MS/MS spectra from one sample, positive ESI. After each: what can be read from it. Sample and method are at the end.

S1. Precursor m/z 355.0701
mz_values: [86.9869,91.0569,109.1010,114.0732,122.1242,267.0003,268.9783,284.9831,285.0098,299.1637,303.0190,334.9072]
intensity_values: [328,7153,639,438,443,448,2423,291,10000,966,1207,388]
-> Unassigned. Retention time: 16.1 min.

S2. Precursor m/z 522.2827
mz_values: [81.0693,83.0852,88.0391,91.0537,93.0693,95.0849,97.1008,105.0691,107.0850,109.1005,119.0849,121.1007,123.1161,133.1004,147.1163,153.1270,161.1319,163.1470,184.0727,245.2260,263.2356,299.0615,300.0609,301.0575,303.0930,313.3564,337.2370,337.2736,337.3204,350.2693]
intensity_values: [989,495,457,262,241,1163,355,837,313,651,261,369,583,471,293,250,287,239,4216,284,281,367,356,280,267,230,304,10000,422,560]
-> Likely formula C24H44NO9P ([M+H]+, ion C24H45NO9P+). Retention time: 16.0 min.
Peak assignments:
337.2736 C21H37O3+ (C3H8NO6P lost)
184.0727 C5H15NO4P+
133.1004 C10H13+
123.1161 C9H15+
109.1005 C8H13+
105.0691 C8H9+
95.0849 C7H11+
88.0391 C3H6NO2+
83.0852 C6H11+
81.0693 C6H9+

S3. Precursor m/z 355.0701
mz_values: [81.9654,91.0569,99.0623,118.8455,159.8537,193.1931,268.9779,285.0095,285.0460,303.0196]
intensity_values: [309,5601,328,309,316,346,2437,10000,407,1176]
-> Not annotated. Retention time: 16.1 min.

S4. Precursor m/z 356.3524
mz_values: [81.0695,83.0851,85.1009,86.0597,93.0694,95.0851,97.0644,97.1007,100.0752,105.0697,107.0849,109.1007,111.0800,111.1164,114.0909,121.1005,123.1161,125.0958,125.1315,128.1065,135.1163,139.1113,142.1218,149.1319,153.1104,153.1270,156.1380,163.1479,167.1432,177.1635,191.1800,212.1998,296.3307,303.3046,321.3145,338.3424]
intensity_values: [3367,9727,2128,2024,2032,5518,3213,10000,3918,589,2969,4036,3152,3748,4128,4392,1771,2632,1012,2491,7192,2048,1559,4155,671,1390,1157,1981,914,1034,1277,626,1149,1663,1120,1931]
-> Likely formula C22H45NO2 ([M+H]+, ion C22H46NO2+). Retention time: 16.5 min.
Peak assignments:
321.3145 C22H41O+ (H2O + NH3 lost)
296.3307 C20H42N+ (C2H4O2 lost)
212.1998 C13H26NO+ (C9H20O lost)
177.1635 C13H21+ (C9H25NO2 lost)
167.1432 C11H19O+ (C11H27NO lost)
163.1479 C12H19+ (C10H27NO2 lost)
156.1380 C9H18NO+
153.1270 C10H17O+
149.1319 C11H17+
142.1218 C8H16NO+
139.1113 C9H15O+
135.1163 C10H15+
128.1065 C7H14NO+
125.1315 C9H17+
125.0958 C8H13O+
123.1161 C9H15+
121.1005 C9H13+
114.0909 C6H12NO+
111.1164 C8H15+
111.0800 C7H11O+
109.1007 C8H13+
107.0849 C8H11+
105.0697 C8H9+
100.0752 C5H10NO+
97.1007 C7H13+
97.0644 C6H9O+
95.0851 C7H11+
93.0694 C7H9+
86.0597 C4H8NO+
85.1009 C6H13+
83.0851 C6H11+
81.0695 C6H9+

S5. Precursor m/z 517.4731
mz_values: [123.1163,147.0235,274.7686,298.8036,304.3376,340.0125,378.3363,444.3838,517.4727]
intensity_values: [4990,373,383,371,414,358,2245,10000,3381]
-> Unassigned. Retention time: 16.3 min.

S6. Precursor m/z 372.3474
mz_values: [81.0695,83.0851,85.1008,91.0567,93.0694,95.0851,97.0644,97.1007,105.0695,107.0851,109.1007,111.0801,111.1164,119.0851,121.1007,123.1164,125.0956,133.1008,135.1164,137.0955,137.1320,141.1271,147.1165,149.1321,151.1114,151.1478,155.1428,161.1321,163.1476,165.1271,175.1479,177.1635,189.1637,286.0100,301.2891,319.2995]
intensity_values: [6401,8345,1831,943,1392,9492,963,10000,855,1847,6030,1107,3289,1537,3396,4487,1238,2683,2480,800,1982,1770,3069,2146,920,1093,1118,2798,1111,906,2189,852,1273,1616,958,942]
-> The ion is C22H46NO3+. Retention time: 16.3 min.
Peak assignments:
319.2995 C22H39O+ (2 H2O + NH3 lost)
189.1637 C14H21+ (C8H25NO3 lost)
177.1635 C13H21+ (C9H25NO3 lost)
175.1479 C13H19+ (C9H27NO3 lost)
165.1271 C11H17O+
163.1476 C12H19+
161.1321 C12H17+
155.1428 C10H19O+
151.1478 C11H19+
151.1114 C10H15O+
149.1321 C11H17+
147.1165 C11H15+
141.1271 C9H17O+
137.1320 C10H17+
137.0955 C9H13O+
135.1164 C10H15+
133.1008 C10H13+
125.0956 C8H13O+
123.1164 C9H15+
121.1007 C9H13+
119.0851 C9H11+
111.1164 C8H15+
111.0801 C7H11O+
109.1007 C8H13+
107.0851 C8H11+
105.0695 C8H9+
97.1007 C7H13+
97.0644 C6H9O+
95.0851 C7H11+
93.0694 C7H9+
85.1008 C6H13+
83.0851 C6H11+
81.0695 C6H9+

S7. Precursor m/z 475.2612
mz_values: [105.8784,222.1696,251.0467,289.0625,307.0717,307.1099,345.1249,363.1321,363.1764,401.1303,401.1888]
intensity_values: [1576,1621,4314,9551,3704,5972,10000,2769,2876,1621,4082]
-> No confident match or formula. Retention time: 16.6 min.

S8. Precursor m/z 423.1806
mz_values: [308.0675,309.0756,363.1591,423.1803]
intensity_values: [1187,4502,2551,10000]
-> The ion is C25H27O6+. Retention time: 16.0 min.
Peak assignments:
423.1803 C25H27O6+ precursor
309.0756 C18H13O5+ (C7H14O lost)
308.0675 C18H12O5+•

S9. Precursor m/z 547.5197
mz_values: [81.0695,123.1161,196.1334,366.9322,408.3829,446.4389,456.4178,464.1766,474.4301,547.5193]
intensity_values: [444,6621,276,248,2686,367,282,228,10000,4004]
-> The ion is C35H67N2O2+. Retention time: 16.5 min.
Peak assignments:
547.5193 C35H67N2O2+ precursor
474.4301 C31H56NO2+ (C4H11N lost)
408.3829 C26H50NO2+ (C9H17N lost)
123.1161 C9H15+
81.0695 C6H9+

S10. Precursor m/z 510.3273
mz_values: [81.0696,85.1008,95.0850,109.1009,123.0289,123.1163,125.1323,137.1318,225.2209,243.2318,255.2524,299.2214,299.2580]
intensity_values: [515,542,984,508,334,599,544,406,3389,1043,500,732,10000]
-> Likely formula C24H44O10 ([M+NH4]+, ion C24H48NO10+). Retention time: 15.9 min.
Peak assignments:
299.2580 C18H35O3+
299.2214 C17H31O4+
243.2318 C15H31O2+
225.2209 C15H29O+
137.1318 C10H17+
125.1323 C9H17+
123.1163 C9H15+
109.1009 C8H13+
95.0850 C7H11+
85.1008 C6H13+
81.0696 C6H9+
Chance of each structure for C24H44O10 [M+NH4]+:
0.13 CCCCCCCCCCCCCCC(=O)OCC(O)COC1OC(C(=O)O)C(O)C(O)C1O (in silico)
0.04 CCCCCCCCCCCCCCC(=O)OCC(CO)OC1OC(C(=O)O)C(O)C(O)C1O (in silico)
0.83 something else

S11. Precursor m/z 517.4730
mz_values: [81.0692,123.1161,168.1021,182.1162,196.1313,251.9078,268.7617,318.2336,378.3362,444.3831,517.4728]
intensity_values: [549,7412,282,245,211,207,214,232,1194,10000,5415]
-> C33H61N2O2+ fits the precursor and fragments; [M+H]+ of C33H60N2O2. Structure not assigned. Retention time: 16.2 min.
Peak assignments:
517.4728 C33H61N2O2+ precursor
444.3831 C29H50NO2+ (C4H11N lost)
378.3362 C24H44NO2+ (C9H17N lost)
123.1161 C9H15+
81.0692 C6H9+

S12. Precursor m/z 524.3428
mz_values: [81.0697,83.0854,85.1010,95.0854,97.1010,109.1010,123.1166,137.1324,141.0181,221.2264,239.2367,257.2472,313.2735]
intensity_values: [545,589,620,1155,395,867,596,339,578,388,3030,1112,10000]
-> Likely formula C25H46O10 ([M+NH4]+, ion C25H50NO10+). Retention time: 16.7 min.
Peak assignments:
313.2735 C19H37O3+
257.2472 C16H33O2+
239.2367 C16H31O+
141.0181 C6H5O4+
123.1166 C9H15+
109.1010 C8H13+
95.0854 C7H11+
85.1010 C6H13+
83.0854 C6H11+
81.0697 C6H9+
Chance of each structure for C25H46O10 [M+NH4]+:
0.15 CCCCCCCCCCCCCCCC(=O)OCC(O)COC1OC(C(=O)O)C(O)C(O)C1O (in silico)
0.05 CCCCCCCCCCCCCCCC(=O)OCC(CO)OC1OC(C(=O)O)C(O)C(O)C1O (in silico)
0.80 something else

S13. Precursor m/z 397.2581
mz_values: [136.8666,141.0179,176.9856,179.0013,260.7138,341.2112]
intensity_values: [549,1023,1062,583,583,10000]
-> Unassigned. Retention time: 16.3 min.

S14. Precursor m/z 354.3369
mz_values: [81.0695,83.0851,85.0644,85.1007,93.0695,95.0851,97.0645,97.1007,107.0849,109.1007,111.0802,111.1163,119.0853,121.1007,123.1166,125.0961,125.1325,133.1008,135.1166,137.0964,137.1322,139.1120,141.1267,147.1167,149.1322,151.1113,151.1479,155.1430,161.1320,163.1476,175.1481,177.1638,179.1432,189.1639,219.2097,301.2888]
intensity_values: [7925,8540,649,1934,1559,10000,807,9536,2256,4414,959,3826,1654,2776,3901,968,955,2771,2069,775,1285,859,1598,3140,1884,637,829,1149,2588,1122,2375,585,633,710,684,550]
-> The ion is C22H44NO2+. Retention time: 16.2 min.
Peak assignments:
301.2888 C22H37+ (2 H2O + NH3 lost)
189.1639 C14H21+ (C8H23NO2 lost)
179.1432 C12H19O+ (C10H25NO lost)
177.1638 C13H21+ (C9H23NO2 lost)
175.1481 C13H19+ (C9H25NO2 lost)
163.1476 C12H19+ (C10H25NO2 lost)
161.1320 C12H17+ (C10H27NO2 lost)
155.1430 C10H19O+ (C12H25NO lost)
151.1479 C11H19+
151.1113 C10H15O+
149.1322 C11H17+
147.1167 C11H15+
141.1267 C9H17O+
139.1120 C9H15O+
137.1322 C10H17+
137.0964 C9H13O+
135.1166 C10H15+
133.1008 C10H13+
125.1325 C9H17+
125.0961 C8H13O+
123.1166 C9H15+
121.1007 C9H13+
119.0853 C9H11+
111.1163 C8H15+
111.0802 C7H11O+
109.1007 C8H13+
107.0849 C8H11+
97.1007 C7H13+
97.0645 C6H9O+
95.0851 C7H11+
93.0695 C7H9+
85.1007 C6H13+
85.0644 C5H9O+
83.0851 C6H11+
81.0695 C6H9+

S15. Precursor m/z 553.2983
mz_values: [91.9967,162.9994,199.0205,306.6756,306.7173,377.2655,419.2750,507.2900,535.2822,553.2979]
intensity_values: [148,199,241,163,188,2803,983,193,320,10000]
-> Likely formula C27H46O10 ([M+Na]+, ion C27H46NaO10+). Retention time: 15.9 min.
Peak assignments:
553.2979 C27H46NaO10+ precursor
507.2900 C26H44NaO8+ (CH2O2 lost)
419.2750 C23H40NaO5+ (C4H6O5 lost)
377.2655 C21H38NaO4+ (C6H8O6 lost)
199.0205 C6H8NaO6+
162.9994 C6H4NaO4+
Chance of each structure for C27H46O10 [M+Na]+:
0.20 CCCCCC=CCC=CCCCCCCCC(=O)OCC(O)COC1OC(C(=O)O)C(O)C(O)C1O
0.80 something else

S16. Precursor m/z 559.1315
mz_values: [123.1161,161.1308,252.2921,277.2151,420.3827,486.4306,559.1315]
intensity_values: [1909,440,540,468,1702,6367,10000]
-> No confident match or formula. Retention time: 16.1 min.

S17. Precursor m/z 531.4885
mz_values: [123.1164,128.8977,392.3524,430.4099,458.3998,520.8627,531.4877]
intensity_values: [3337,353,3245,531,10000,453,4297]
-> Unassigned. Retention time: 16.5 min.

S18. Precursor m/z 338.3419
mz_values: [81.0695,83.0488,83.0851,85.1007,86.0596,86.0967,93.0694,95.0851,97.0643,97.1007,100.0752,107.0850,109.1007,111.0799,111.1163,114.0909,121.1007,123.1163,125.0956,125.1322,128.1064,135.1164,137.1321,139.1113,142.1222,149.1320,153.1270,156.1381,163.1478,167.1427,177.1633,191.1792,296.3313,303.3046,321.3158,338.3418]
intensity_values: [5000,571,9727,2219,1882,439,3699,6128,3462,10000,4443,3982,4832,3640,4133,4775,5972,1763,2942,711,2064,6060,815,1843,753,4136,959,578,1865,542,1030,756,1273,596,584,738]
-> The ion is C22H44NO+. Retention time: 16.5 min.
Peak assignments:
338.3418 C22H44NO+ precursor
303.3046 C22H39+ (H2O + NH3 lost)
177.1633 C13H21+ (C9H23NO lost)
167.1427 C11H19O+ (C11H25N lost)
163.1478 C12H19+ (C10H25NO lost)
156.1381 C9H18NO+ (C13H26 lost)
153.1270 C10H17O+ (C12H27N lost)
149.1320 C11H17+ (C11H27NO lost)
142.1222 C8H16NO+ (C14H28 lost)
139.1113 C9H15O+ (C13H29N lost)
137.1321 C10H17+
135.1164 C10H15+
128.1064 C7H14NO+
125.1322 C9H17+
125.0956 C8H13O+
123.1163 C9H15+
121.1007 C9H13+
114.0909 C6H12NO+
111.1163 C8H15+
111.0799 C7H11O+
109.1007 C8H13+
107.0850 C8H11+
100.0752 C5H10NO+
97.1007 C7H13+
97.0643 C6H9O+
95.0851 C7H11+
93.0694 C7H9+
86.0967 C5H12N+
86.0596 C4H8NO+
85.1007 C6H13+
83.0851 C6H11+
83.0488 C5H7O+
81.0695 C6H9+

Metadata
Species: Sorghum bicolor
Instrument: Orbitrap Fusion
Sample metadata: strain: accession PI56; method: HSS T3 reversed-phase LC, positive ESI, Orbitrap Fusion; material: root
Title: Sorghum Root Metabolomics
